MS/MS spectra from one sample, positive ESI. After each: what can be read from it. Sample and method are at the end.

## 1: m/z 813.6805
>10%: 184.0722, 185.0810, 207.9937. <10%: 100.8988, 153.0535 [C8H9O3+], 215.1218, 274.0979, 280.0968, 292.1060, 298.9642, 310.1721, 313.1725, 354.2960, 361.2705, 370.1923, 480.5167, 502.3075, 505.9427, 581.8492, 627.5278, 760.4082, 810.5690.
Call: SM 42:2;O2, C47H93N2O6P, [M+H]+; sphingomyelin by its class-specific fragments. Sum composition; the individual chains are not resolved. tR 296 s.

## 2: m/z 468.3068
>10%: 104.1069 [C5H14NO+], 125.0003 [C2H6O4P+], 129.0974, 129.1377, 133.0823, 135.9989, 142.9366, 154.9355, 184.0718, 185.0744, 205.0843 [C12H13O3+], 223.1695 [C14H23O2+], 230.9086, 254.0486, 265.1906, 285.2364, 316.9761, 349.2109, 359.1390, 367.2342, 380.8039, 391.2297.
Call: [M+H]+ of LPC 14:0, C22H46NO7P (rule-based lipid annotation). Branching and the place of the chain on the backbone are not determined. tR 344 s.

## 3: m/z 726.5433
>10%: 117.0748, 124.0769, 171.8936, 183.2126, 184.0716, 186.0702, 204.9193, 245.2269 [C18H29+], 305.2870, 338.2749, 339.2852, 361.2744 [C23H37O3+], 362.3034 [C23H40NO2+], 363.2864, 364.2604 [C18H39NO4P+], 380.7885, 390.2646 [C23H36NO4+], 391.2837 [C24H39O4+], 392.2909 [C20H43NO4P+], 586.5131, 666.4889 [C38H69NO6P+ loss of C3H8O], 667.4801.
Call: Ion formula probably C41H77NO7P+. (p = 0.61). tR 412 s.

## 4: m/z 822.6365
>10%: 184.0732, 185.0757, 822.6322 [C48H89NO7P+ (precursor)]. <10%: 104.1093, 184.0237, 186.0842, 252.0255 [C7H11NO7P+], 268.1906 [C15H26NO3+], 274.0919, 340.1116, 399.2422, 400.2119, 487.2603, 495.2921, 536.2150, 539.4280, 555.2672, 563.5369 [C37H71O3+], 628.5918, 629.5590, 725.5944, 774.5845.
Call: Level 3: PC O-40:5 | C48H88NO7P | [M+H]+. Sum composition; the individual chains are not resolved. tR 418 s.

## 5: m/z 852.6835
>10%: 184.0732, 185.0764. <10%: 119.0651, 124.9955, 177.0134, 184.1037, 265.1651, 285.2137, 297.7012, 303.0618 [C12H16O7P+], 366.1424, 367.9818, 452.3543 [C30H46NO2+], 510.5548, 539.1000, 577.6528, 612.5234, 753.5623, 768.5803, 770.5342, 794.6185, 850.6648.
Call: Lipid: PC O-42:4 (C50H94NO7P, [M+H]+). Only the total of carbons and double bonds is known. tR 438 s.

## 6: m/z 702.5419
>10%: 184.0725, 337.2727 [C21H37O3+], 339.2896 [C21H39O3+]. <10%: 185.0767, 338.2716, 340.2910, 364.2573.
Call: The ion is C39H77NO7P+. Class: Glycerophospholipids. (p = 0.96). tR 446 s.

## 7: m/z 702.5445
>10%: 184.0724, 279.2665 [C19H35O+], 313.2769 [C22H35N+•], 339.2885 [C21H39O3+], 340.2910, 364.2592 [C18H39NO4P+], 438.5034 [C30H64N+]. <10%: 119.0859 [C9H11+], 135.1185, 151.1492, 155.0086, 166.0974, 265.2501, 267.2867, 308.2985, 341.2957, 365.2624, 390.2660, 510.5512, 561.5237 [C37H69O3+], 646.3739, 657.4583.
Call: The ion is C39H77NO7P+. (p = 1.00). tR 611 s.

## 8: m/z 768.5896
>10%: 184.0730, 494.5675 [C34H72N+], 766.5701, 768.5947 [C44H83NO7P+ (precursor)]. <10%: 76.0326, 103.0371, 137.1334 [C10H17+], 166.0631 [C5H13NO3P+], 167.9800, 183.9544, 185.0782, 189.0742, 208.9007, 230.0863, 281.3010, 390.3144, 495.5641, 500.0703, 603.5374, 629.5493 [C41H73O4+], 707.5007, 711.5239.
Call: Level 3: PC O-36:4 | C44H82NO7P | [M+H]+. tR 774 s.

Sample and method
Source given for the study: Pseudomonas aeruginosa group
Acquired on: maXis
Study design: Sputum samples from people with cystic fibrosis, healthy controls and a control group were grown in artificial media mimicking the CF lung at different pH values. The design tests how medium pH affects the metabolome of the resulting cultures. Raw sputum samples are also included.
Sample: material: sputum (uncultured)
Project: WinCF pH Experiments
